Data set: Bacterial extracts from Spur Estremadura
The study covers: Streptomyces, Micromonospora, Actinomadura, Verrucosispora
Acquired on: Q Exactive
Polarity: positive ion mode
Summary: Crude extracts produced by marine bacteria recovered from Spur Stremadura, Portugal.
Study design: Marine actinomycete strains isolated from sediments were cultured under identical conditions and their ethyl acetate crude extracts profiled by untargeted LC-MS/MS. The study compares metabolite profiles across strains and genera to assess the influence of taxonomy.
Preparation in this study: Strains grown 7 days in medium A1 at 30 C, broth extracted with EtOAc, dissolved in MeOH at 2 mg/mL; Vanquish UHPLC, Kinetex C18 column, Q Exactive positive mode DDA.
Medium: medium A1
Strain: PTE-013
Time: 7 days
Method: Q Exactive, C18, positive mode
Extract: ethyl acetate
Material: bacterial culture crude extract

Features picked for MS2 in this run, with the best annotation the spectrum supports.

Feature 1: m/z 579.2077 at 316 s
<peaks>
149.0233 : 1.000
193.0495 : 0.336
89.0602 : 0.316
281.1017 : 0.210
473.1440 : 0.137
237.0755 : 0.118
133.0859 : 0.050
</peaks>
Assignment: Likely formula C28H34O13 ([M+H]+, ion C28H35O13+).
Possible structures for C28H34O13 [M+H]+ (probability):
O=C(OCCOCCO)c1ccccc1C(=O)OCCOCCOC(=O)c1ccccc1C(=O)OCCOCCO: 0.25
something else: 0.75
Fragment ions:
m/z 473.1440 C24H25O10+
m/z 281.1017 C14H17O6+
m/z 237.0755 C12H13O5+
m/z 193.0495 C10H9O4+
m/z 149.0233 C8H5O3+
m/z 133.0859 C6H13O3+
m/z 89.0602 C4H9O2+

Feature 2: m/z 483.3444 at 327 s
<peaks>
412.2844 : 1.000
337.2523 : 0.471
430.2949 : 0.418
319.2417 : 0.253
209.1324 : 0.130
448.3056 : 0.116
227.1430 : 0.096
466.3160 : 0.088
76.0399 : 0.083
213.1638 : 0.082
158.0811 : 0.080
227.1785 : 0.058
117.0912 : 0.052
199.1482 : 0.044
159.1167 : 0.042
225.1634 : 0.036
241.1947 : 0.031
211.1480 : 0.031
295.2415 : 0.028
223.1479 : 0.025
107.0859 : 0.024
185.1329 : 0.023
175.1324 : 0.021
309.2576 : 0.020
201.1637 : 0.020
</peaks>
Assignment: Tentative: glycocholic acid (C26H43NO6, [M+NH4]+), CC(CCC(=O)NCC(=O)O)C1CCC2C3C(O)CC4CC(O)CCC4(C)C3CC(O)C12C, or a close isomer. Belongs to Lipids and lipid-like molecules > Steroids and steroid derivatives.
Fragment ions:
m/z 430.2949 C26H40NO4+ (loss of 2 H2O + NH3)
m/z 412.2844 C26H38NO3+ (loss of H9NO3)
m/z 337.2523 C24H33O+
m/z 319.2417 C24H31+
m/z 309.2576 C23H33+
m/z 241.1947 C18H25+
m/z 227.1785 C17H23+
m/z 227.1430 C16H19O+
m/z 225.1634 C17H21+
m/z 223.1479 C17H19+
m/z 213.1638 C16H21+
m/z 211.1480 C16H19+
m/z 209.1324 C16H17+
m/z 201.1637 C15H21+
m/z 199.1482 C15H19+
m/z 185.1329 C14H17+
m/z 159.1167 C12H15+
m/z 158.0811 C7H12NO3+
m/z 107.0859 C8H11+
m/z 76.0399 C2H6NO2+

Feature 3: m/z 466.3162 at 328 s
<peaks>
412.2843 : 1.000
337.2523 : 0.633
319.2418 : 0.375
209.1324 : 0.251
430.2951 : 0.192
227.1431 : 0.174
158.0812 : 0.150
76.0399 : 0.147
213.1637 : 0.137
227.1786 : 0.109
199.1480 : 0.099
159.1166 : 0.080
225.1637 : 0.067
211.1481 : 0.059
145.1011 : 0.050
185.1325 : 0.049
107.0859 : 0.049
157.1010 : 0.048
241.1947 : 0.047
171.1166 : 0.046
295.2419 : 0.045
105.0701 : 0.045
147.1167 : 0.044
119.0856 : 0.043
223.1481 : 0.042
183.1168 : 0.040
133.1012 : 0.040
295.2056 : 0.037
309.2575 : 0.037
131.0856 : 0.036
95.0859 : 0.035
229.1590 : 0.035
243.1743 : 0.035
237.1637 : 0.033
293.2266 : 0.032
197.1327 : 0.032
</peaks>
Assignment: Putatively glycocholic acid (C26H43NO6, [M+H]+): CC(CCC(=O)NCC(=O)O)C1CCC2C3C(O)CC4CC(O)CCC4(C)C3CC(O)C12C Regioisomers cannot be ruled out by MS2.
Fragment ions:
m/z 430.2951 C26H40NO4+ (loss of 2 H2O)
m/z 412.2843 C26H38NO3+ (loss of 3 H2O)
m/z 337.2523 C24H33O+
m/z 319.2418 C24H31+
m/z 243.1743 C17H23O+
m/z 241.1947 C18H25+
m/z 237.1637 C18H21+
m/z 227.1786 C17H23+
m/z 227.1431 C16H19O+
m/z 225.1637 C17H21+
m/z 223.1481 C17H19+
m/z 213.1637 C16H21+
m/z 211.1481 C16H19+
m/z 209.1324 C16H17+
m/z 199.1480 C15H19+
m/z 197.1327 C15H17+
m/z 185.1325 C14H17+
m/z 183.1168 C14H15+
m/z 171.1166 C13H15+
m/z 159.1166 C12H15+
m/z 158.0812 C7H12NO3+ (piece *C(C)CCC(=O)NCC(=O)O)
m/z 157.1010 C12H13+
m/z 147.1167 C11H15+
m/z 145.1011 C11H13+
m/z 133.1012 C10H13+
m/z 131.0856 C10H11+
m/z 119.0856 C9H11+
m/z 107.0859 C8H11+
m/z 105.0701 C8H9+
m/z 95.0859 C7H11+
m/z 76.0399 C2H6NO2+

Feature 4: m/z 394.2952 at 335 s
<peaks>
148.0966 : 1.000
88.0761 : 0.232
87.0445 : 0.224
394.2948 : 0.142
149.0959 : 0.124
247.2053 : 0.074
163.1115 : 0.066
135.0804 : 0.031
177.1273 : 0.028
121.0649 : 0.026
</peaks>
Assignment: Ion formula probably C23H40NO4+.
Fragment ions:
m/z 394.2948 C23H40NO4+ (precursor)
m/z 247.2053 C17H27O+
m/z 163.1115 C11H15O+
m/z 149.0959 C10H13O+
m/z 148.0966 C6H14NO3+
m/z 88.0761 C4H10NO+
m/z 87.0445 C4H7O2+

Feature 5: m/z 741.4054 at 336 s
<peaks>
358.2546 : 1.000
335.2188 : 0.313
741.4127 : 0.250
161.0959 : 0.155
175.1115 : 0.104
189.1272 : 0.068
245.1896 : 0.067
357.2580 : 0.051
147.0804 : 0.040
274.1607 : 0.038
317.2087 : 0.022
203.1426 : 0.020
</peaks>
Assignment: No annotation.

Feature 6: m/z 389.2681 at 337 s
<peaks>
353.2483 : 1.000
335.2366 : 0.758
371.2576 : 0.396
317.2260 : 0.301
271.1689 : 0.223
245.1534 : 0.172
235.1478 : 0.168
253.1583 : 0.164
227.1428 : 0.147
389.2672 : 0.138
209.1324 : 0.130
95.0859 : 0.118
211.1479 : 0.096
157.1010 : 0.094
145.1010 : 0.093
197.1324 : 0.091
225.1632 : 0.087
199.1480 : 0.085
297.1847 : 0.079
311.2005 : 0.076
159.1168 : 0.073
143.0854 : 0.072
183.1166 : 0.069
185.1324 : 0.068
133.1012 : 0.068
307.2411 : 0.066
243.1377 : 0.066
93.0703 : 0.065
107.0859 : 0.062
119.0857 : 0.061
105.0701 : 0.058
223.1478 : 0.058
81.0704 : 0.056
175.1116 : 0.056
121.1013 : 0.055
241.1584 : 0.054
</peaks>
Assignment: Composition C24H37O4+; not identified further. Class: Steroids and steroid derivatives.
Fragment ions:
m/z 389.2672 C24H37O4+ (precursor)
m/z 371.2576 C24H35O3+ (loss of H2O)
m/z 353.2483 C24H33O2+ (loss of 2 H2O)
m/z 335.2366 C24H31O+ (loss of 3 H2O)
m/z 317.2260 C24H29+ (loss of H8O4)
m/z 311.2005 C21H27O2+ (loss of C3H10O2)
m/z 307.2411 C23H31+ (loss of CH6O4)
m/z 271.1689 C18H23O2+
m/z 245.1534 C16H21O2+
m/z 243.1377 C16H19O2+
m/z 241.1584 C17H21O+
m/z 227.1428 C16H19O+
m/z 225.1632 C17H21+
m/z 211.1479 C16H19+
m/z 209.1324 C16H17+
m/z 199.1480 C15H19+
m/z 197.1324 C15H17+
m/z 185.1324 C14H17+
m/z 183.1166 C14H15+
m/z 175.1116 C12H15O+
m/z 159.1168 C12H15+
m/z 157.1010 C12H13+
m/z 145.1010 C11H13+
m/z 143.0854 C11H11+
m/z 133.1012 C10H13+
m/z 121.1013 C9H13+
m/z 119.0857 C9H11+
m/z 107.0859 C8H11+
m/z 105.0701 C8H9+
m/z 95.0859 C7H11+
m/z 93.0703 C7H9+
m/z 81.0704 C6H9+

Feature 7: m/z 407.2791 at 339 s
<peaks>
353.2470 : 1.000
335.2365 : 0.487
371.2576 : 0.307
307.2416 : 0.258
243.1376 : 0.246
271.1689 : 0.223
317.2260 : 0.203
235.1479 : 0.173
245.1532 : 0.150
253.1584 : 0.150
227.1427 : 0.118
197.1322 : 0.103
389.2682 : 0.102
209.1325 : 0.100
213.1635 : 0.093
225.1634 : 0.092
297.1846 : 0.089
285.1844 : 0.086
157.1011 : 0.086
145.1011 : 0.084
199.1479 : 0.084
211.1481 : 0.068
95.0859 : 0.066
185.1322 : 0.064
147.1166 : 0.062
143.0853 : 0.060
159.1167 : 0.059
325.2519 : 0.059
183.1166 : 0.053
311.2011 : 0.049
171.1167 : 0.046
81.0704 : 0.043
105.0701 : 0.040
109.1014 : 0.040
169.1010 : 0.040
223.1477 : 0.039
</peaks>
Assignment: C24H38O5, seen as [M+H]+. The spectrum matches 3-alpha-7-beta-12-keto, C(CC(=O)O)C(C)C1CCC2C3C(O)CC4CC(O)CCC4(C)C3CC(=O)C12C (MSI level 2).
Fragment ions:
m/z 389.2682 C24H37O4+ (loss of H2O)
m/z 371.2576 C24H35O3+ (loss of 2 H2O)
m/z 353.2470 C24H33O2+ (loss of 3 H2O)
m/z 335.2365 C24H31O+ (loss of H8O4)
m/z 325.2519 C23H33O+ (loss of CH6O4)
m/z 317.2260 C24H29+ (loss of H10O5)
m/z 307.2416 C23H31+
m/z 245.1532 C16H21O2+
m/z 213.1635 C16H21+
m/z 211.1481 C16H19+
m/z 209.1325 C16H17+
m/z 199.1479 C15H19+
m/z 197.1322 C15H17+
m/z 185.1322 C14H17+
m/z 183.1166 C14H15+
m/z 171.1167 C13H15+
m/z 169.1010 C13H13+
m/z 159.1167 C12H15+
m/z 157.1011 C12H13+
m/z 147.1166 C11H15+
m/z 145.1011 C11H13+
m/z 143.0853 C11H11+
m/z 109.1014 C8H13+
m/z 105.0701 C8H9+
m/z 95.0859 C7H11+
m/z 81.0704 C6H9+

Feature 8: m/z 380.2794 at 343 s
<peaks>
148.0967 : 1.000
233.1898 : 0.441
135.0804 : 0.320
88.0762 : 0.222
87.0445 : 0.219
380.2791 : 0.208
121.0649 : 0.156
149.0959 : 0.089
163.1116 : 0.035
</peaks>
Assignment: Ion formula probably C22H38NO4+.
Fragment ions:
m/z 380.2791 C22H38NO4+ (precursor)
m/z 233.1898 C16H25O+
m/z 149.0959 C10H13O+
m/z 148.0967 C6H14NO3+
m/z 135.0804 C9H11O+
m/z 121.0649 C8H9O+
m/z 88.0762 C4H10NO+
m/z 87.0445 C4H7O2+

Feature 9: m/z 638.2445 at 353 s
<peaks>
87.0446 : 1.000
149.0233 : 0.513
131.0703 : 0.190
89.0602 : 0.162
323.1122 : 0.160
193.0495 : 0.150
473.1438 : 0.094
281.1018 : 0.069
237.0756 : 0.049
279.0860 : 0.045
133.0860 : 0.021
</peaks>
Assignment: Likely formula C30H36O14 ([M+NH4]+, ion C30H40NO14+).
Possible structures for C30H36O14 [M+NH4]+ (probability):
CC(=O)OCCOCCOC(=O)c1ccccc1C(=O)OCCOCCOC(=O)c1ccccc1C(=O)OCCOCCO (in silico): 0.15
something else: 0.85
Fragment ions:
m/z 473.1438 C24H25O10+
m/z 323.1122 C16H19O7+
m/z 281.1018 C14H17O6+
m/z 279.0860 C14H15O6+
m/z 237.0756 C12H13O5+
m/z 193.0495 C10H9O4+
m/z 149.0233 C8H5O3+
m/z 131.0703 C6H11O3+
m/z 89.0602 C4H9O2+
m/z 87.0446 C4H7O2+

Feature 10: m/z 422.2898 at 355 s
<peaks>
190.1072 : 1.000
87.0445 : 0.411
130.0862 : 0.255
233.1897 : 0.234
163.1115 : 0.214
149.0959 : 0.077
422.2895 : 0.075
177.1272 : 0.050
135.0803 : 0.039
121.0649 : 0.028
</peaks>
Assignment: Ion formula probably C24H40NO5+.
Fragment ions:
m/z 422.2895 C24H40NO5+ (precursor)
m/z 233.1897 C16H25O+
m/z 190.1072 C8H16NO4+
m/z 177.1272 C12H17O+
m/z 163.1115 C11H15O+
m/z 149.0959 C10H13O+
m/z 130.0862 C6H12NO2+
m/z 87.0445 C4H7O2+

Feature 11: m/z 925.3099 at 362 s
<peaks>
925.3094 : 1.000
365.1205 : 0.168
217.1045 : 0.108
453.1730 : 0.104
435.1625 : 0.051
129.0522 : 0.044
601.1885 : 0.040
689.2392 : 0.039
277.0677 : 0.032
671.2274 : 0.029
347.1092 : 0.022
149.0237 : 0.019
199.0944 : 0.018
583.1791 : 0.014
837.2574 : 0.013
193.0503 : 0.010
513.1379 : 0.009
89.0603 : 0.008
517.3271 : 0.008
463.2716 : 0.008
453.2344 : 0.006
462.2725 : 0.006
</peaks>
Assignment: Likely formula C44H54O20 ([M+Na]+, ion C44H54NaO20+). Class: Benzene and substituted derivatives.
Possible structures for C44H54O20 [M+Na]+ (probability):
O=C(OCCOCCO)c1ccccc1C(=O)OCCOCCOC(=O)c1ccccc1C(=O)OCCOCCOC(=O)c1ccccc1C(=O)OCCOCCOCCOCCO (in silico): 0.22
something else: 0.78
Fragment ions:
m/z 925.3094 C44H54NaO20+ (precursor)
m/z 601.1885 C28H34NaO13+
m/z 517.3271 C32H46NaO4+
m/z 453.1730 C20H30NaO10+
m/z 435.1625 C20H28NaO9+
m/z 365.1205 C16H22NaO8+
m/z 347.1092 C16H20NaO7+
m/z 277.0677 C12H14NaO6+
m/z 217.1045 C8H18NaO5+
m/z 199.0944 C8H16NaO4+
m/z 193.0503 C10H9O4+
m/z 149.0237 C8H5O3+
m/z 129.0522 C4H10NaO3+
m/z 89.0603 C4H9O2+

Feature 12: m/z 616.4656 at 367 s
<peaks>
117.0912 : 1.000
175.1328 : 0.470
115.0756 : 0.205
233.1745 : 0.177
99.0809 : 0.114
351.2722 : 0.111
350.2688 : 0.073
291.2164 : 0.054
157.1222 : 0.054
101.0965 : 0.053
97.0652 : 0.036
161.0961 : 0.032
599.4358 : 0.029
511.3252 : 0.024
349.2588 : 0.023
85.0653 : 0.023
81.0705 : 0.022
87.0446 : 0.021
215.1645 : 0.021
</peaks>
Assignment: [M+NH4]+ of C30H62O11: PPG (10), CC(O)COC(C)COC(C)COC(C)COC(C)COC(C)COC(C)COC(C)COC(C)COC(C)CO, or an isomer much like it. Class: Organooxygen compounds.
Possible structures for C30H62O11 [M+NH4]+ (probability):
PPG (10), CC(O)COC(C)COC(C)COC(C)COC(C)COC(C)COC(C)COC(C)COC(C)COC(C)CO: 0.47
CC(O)COC(C)COC(C)COC(C)COC(C)COCC(C)OCC(C)OCC(C)OCC(C)OCC(C)O: 0.10
something else: 0.43
Fragment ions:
m/z 291.2164 C15H31O5+
m/z 233.1745 C12H25O4+
m/z 175.1328 C9H19O3+
m/z 157.1222 C9H17O2+
m/z 117.0912 C6H13O2+
m/z 115.0756 C6H11O2+
m/z 101.0965 C6H13O+
m/z 99.0809 C6H11O+

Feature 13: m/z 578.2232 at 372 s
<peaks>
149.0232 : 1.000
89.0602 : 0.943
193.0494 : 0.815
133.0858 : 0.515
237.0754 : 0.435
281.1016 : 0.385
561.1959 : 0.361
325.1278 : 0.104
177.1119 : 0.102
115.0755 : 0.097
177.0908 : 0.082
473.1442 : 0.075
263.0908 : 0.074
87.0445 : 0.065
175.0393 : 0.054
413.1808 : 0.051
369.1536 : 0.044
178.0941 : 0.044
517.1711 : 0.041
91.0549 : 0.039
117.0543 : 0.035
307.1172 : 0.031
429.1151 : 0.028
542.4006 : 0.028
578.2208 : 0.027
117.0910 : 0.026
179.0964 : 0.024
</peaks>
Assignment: Likely formula C28H32O12 ([M+NH4]+, ion C28H36NO12+). Class: Carboxylic acids and derivatives.
Possible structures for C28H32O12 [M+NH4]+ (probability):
O=C1OCCOCCOCCOC(=O)c2ccccc2C(=O)OCCOCCOCCOC(=O)c2ccccc21: 0.30
O=C1OCCOCCOCCOCCOC(=O)c2ccccc2C(=O)OCCOCCOC(=O)c2ccccc21 (in silico): 0.03
something else: 0.67
Fragment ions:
m/z 578.2208 C28H36NO12+ (precursor)
m/z 561.1959 C28H33O12+ (loss of NH3)
m/z 517.1711 C26H29O11+ (loss of C2H7NO)
m/z 473.1442 C24H25O10+
m/z 413.1808 C20H29O9+
m/z 369.1536 C18H25O8+
m/z 325.1278 C16H21O7+
m/z 281.1016 C14H17O6+
m/z 263.0908 C14H15O5+
m/z 237.0754 C12H13O5+
m/z 193.0494 C10H9O4+
m/z 177.1119 C8H17O4+
m/z 177.0908 C11H13O2+
m/z 175.0393 C10H7O3+
m/z 149.0232 C8H5O3+
m/z 133.0858 C6H13O3+
m/z 115.0755 C6H11O2+
m/z 89.0602 C4H9O2+
m/z 87.0445 C4H7O2+

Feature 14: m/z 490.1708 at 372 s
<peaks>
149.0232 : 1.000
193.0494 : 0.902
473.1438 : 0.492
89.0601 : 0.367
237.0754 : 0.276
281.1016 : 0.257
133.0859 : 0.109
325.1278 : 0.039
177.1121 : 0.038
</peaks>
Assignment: Likely formula C24H24O10 ([M+NH4]+, ion C24H28NO10+). Class: Carboxylic acids and derivatives.
Possible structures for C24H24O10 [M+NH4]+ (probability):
O=C1OCCOCCOC(=O)c2ccccc2C(=O)OCCOCCOC(=O)c2ccccc21: 0.30
O=C1OCCOCCOC(=O)c2ccc(cc2)C(=O)OCCOCCOC(=O)c2ccc1cc2: 0.24
something else: 0.46
Fragment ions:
m/z 473.1438 C24H25O10+ (loss of NH3)
m/z 281.1016 C14H17O6+
m/z 237.0754 C12H13O5+
m/z 193.0494 C10H9O4+
m/z 149.0232 C8H5O3+
m/z 133.0859 C6H13O3+
m/z 89.0601 C4H9O2+

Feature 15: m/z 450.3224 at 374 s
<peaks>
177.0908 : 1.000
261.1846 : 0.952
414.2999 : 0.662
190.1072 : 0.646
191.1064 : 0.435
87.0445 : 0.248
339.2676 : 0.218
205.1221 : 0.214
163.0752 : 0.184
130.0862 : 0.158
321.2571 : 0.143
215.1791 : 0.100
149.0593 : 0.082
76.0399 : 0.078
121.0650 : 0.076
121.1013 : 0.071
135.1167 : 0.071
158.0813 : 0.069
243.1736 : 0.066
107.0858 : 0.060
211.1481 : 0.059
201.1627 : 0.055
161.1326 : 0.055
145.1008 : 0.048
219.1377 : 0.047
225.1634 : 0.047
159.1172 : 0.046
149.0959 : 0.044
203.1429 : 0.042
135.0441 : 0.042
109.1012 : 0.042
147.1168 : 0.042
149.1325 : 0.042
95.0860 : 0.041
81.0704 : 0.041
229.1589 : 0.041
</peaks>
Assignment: Composition C26H44NO5+; not identified further.
Fragment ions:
m/z 414.2999 C26H40NO3+ (loss of 2 H2O)
m/z 339.2676 C24H35O+
m/z 321.2571 C24H33+
m/z 261.1846 C17H25O2+
m/z 243.1736 C17H23O+
m/z 229.1589 C16H21O+
m/z 225.1634 C17H21+
m/z 219.1377 C14H19O2+
m/z 215.1791 C16H23+
m/z 211.1481 C16H19+
m/z 205.1221 C13H17O2+
m/z 203.1429 C14H19O+
m/z 191.1064 C12H15O2+
m/z 190.1072 C8H16NO4+
m/z 177.0908 C11H13O2+
m/z 163.0752 C10H11O2+
m/z 161.1326 C12H17+
m/z 159.1172 C12H15+
m/z 158.0813 C7H12NO3+
m/z 149.1325 C11H17+
m/z 149.0959 C10H13O+
m/z 149.0593 C9H9O2+
m/z 147.1168 C11H15+
m/z 145.1008 C11H13+
m/z 135.1167 C10H15+
m/z 135.0441 C8H7O2+
m/z 130.0862 C6H12NO2+
m/z 121.1013 C9H13+
m/z 121.0650 C8H9O+
m/z 109.1012 C8H13+
m/z 107.0858 C8H11+
m/z 95.0860 C7H11+
m/z 87.0445 C4H7O2+
m/z 81.0704 C6H9+
m/z 76.0399 C2H6NO2+

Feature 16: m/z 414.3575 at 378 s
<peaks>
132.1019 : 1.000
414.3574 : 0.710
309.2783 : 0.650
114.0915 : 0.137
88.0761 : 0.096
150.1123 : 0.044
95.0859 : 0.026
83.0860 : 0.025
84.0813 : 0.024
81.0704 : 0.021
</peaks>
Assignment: Composition C24H48NO4+; not identified further. Class: Fatty Acyls.
Fragment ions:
m/z 414.3574 C24H48NO4+ (precursor)
m/z 309.2783 C20H37O2+
m/z 150.1123 C6H16NO3+
m/z 132.1019 C6H14NO2+
m/z 114.0915 C6H12NO+
m/z 88.0761 C4H10NO+

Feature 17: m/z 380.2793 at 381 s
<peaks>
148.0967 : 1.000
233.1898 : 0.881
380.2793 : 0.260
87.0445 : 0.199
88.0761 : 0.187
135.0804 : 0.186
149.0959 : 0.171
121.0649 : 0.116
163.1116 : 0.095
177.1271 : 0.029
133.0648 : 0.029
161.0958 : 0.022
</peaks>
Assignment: Composition C22H38NO4+; not identified further.
Fragment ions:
m/z 380.2793 C22H38NO4+ (precursor)
m/z 233.1898 C16H25O+
m/z 163.1116 C11H15O+
m/z 149.0959 C10H13O+
m/z 148.0967 C6H14NO3+
m/z 135.0804 C9H11O+
m/z 121.0649 C8H9O+
m/z 88.0761 C4H10NO+
m/z 87.0445 C4H7O2+

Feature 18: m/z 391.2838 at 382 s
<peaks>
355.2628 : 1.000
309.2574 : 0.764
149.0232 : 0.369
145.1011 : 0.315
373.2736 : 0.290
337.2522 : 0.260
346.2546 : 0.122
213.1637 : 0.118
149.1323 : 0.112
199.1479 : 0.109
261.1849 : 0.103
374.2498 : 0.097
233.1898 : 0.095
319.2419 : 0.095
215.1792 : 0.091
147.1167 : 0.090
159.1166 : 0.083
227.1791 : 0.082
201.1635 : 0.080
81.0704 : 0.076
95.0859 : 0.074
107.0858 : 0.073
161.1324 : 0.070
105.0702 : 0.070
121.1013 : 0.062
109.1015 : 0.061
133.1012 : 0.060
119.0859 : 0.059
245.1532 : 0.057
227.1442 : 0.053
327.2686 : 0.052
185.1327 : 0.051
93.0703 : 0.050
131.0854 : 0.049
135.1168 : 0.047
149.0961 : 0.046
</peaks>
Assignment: C24H38O4, seen as [M+H]+. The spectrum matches 12-Ketolithocholic acid, CC(CCC(=O)O)C1CCC2C3CCC4CC(O)CCC4(C)C3CC(=O)C12C (MSI level 2). Compound class: Steroids and steroid derivatives.
Fragment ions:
m/z 373.2736 C24H37O3+ (loss of H2O)
m/z 355.2628 C24H35O2+ (loss of 2 H2O)
m/z 337.2522 C24H33O+ (loss of 3 H2O)
m/z 327.2686 C23H35O+ (loss of CH2O2 + H2O)
m/z 319.2419 C24H31+ (loss of H8O4)
m/z 309.2574 C23H33+ (loss of CH6O4)
m/z 261.1849 C17H25O2+
m/z 245.1532 C16H21O2+
m/z 227.1791 C17H23+
m/z 215.1792 C16H23+
m/z 213.1637 C16H21+
m/z 201.1635 C15H21+
m/z 199.1479 C15H19+
m/z 185.1327 C14H17+
m/z 161.1324 C12H17+
m/z 159.1166 C12H15+
m/z 149.1323 C11H17+
m/z 147.1167 C11H15+
m/z 145.1011 C11H13+
m/z 135.1168 C10H15+
m/z 133.1012 C10H13+
m/z 131.0854 C10H11+
m/z 121.1013 C9H13+
m/z 119.0859 C9H11+
m/z 109.1015 C8H13+
m/z 107.0858 C8H11+
m/z 105.0702 C8H9+
m/z 95.0859 C7H11+
m/z 93.0703 C7H9+
m/z 81.0704 C6H9+
